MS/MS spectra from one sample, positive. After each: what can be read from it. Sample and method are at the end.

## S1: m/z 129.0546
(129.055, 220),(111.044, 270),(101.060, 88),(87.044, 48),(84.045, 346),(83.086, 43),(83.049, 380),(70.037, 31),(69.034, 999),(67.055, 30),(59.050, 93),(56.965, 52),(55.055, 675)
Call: Likely formula C6H8O3 ([M+H]+, ion C6H9O3+). Observed at 1.2 min.
Annotated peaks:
  55.055 C4H7+ (C2H2O3 lost)
  59.050 C3H7O+ (C3H2O2 lost)
  69.034 C4H5O+ (C2H4O2 lost)
  83.049 C5H7O+ (CH2O2 lost)
  87.044 C4H7O2+ (C2H2O lost)
  101.060 C5H9O2+ (CO lost)
  111.044 C6H7O2+ (H2O lost)
  129.055 C6H9O3+ (precursor)
Structure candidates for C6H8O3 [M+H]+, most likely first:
  2-Acetylbutyrolactone, CC(=O)C1CCOC1=O, p=0.22
  5-acetyloxolan-2-one, CC(=O)C1CCC(=O)O1, p=0.06
  3,3a,4,6a-tetrahydro-2H-furo[2,3-b]furan-5-one, O=C1CC2CCOC2O1, p=0.06
  other, p=0.66

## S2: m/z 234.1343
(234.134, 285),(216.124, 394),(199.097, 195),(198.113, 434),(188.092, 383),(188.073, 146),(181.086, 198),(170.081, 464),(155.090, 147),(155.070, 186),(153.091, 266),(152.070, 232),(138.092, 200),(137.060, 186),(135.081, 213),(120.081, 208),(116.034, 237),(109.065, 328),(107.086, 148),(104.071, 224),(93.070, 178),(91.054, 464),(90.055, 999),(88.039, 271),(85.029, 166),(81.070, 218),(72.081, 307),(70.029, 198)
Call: Likely formula C10H19NO5 ([M+H]+, ion C10H20NO5+). Observed at 1.3 min.
Annotated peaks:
  70.029 C3H4NO+ (C7H16O4 lost)
  72.081 C4H10N+ (C6H10O5 lost)
  81.070 C6H9+ (C4H11NO5 lost)
  85.029 C4H5O2+ (C6H15NO3 lost)
  88.039 C3H6NO2+ (C7H14O3 lost)
  90.055 C3H8NO2+ (C7H12O3 lost)
  91.054 C7H7+ (C3H13NO5 lost)
  93.070 C7H9+ (C3H11NO5 lost)
  104.071 C4H10NO2+ (C6H10O3 lost)
  107.086 C8H11+ (C2H9NO5 lost)
  109.065 C7H9O+ (C3H11NO4 lost)
  116.034 C4H6NO3+ (C6H14O2 lost)
  120.081 C8H10N+ (C2H10O5 lost)
  135.081 C9H11O+ (CH9NO4 lost)
  137.060 C8H9O2+ (C2H11NO3 lost)
  138.092 C8H12NO+ (C2H8O4 lost)
  152.070 C8H10NO2+ (C2H10O3 lost)
  153.091 C9H13O2+ (CH7NO3 lost)
  155.070 C8H11O3+ (C2H9NO2 lost)
  170.081 C8H12NO3+ (C2H8O2 lost)
  181.086 C10H13O3+ (2 H2O + NH3 lost)
  188.092 C8H14NO4+ (C2H6O lost)
  198.113 C10H16NO3+ (2 H2O lost)
  199.097 C10H15O4+ (H2O + NH3 lost)
  216.124 C10H18NO4+ (H2O lost)
  234.134 C10H20NO5+ (precursor)
Structure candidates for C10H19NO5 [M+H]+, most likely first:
  CC(O)C(C)(C)C(O)C(=O)NCCC(=O)O, p=0.12
  other, p=0.88

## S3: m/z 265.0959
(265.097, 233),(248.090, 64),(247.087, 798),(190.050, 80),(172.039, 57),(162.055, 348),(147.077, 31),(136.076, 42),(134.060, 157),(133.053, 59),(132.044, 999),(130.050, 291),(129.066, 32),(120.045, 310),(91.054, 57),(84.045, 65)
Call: Likely formula C16H12N2O2 ([M+H]+, ion C16H13N2O2+). Observed at 1.2 min.
Annotated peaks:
  84.045 C4H6NO+ (C12H7NO lost)
  91.054 C7H7+ (C9H6N2O2 lost)
  120.045 C7H6NO+ (C9H7NO lost)
  132.044 C8H6NO+ (C8H7NO lost)
  134.060 C8H8NO+ (C8H5NO lost)
  162.055 C9H8NO2+ (C7H5N lost)
  172.039 C10H6NO2+ (C6H7N lost)
  247.087 C16H11N2O+ (H2O lost)
  265.097 C16H13N2O2+ (precursor)
Structure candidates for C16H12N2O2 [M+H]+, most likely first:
  2-(3-oxo-1,2-dihydroindol-2-yl)-1,2-dihydroindol-3-one, O=C1c2ccccc2NC1C1Nc2ccccc2C1=O, p=0.11
  1-(3-oxo-1,2-dihydroindol-2-yl)-2H-indol-3-one, O=C1CN(C2Nc3ccccc3C2=O)c2ccccc21, p=0.03
  other, p=0.86

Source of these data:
Organism or sample type: Homo sapiens
Mass spectrometer: Q Exactive
Study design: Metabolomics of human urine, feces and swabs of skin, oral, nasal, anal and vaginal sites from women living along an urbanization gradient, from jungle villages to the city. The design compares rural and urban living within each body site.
Clinical group: healthy
Material: urine
Method: C18 positive ESI, Q Exactive
Extract: methanol
Study: Amerindians UrbanizationGradient
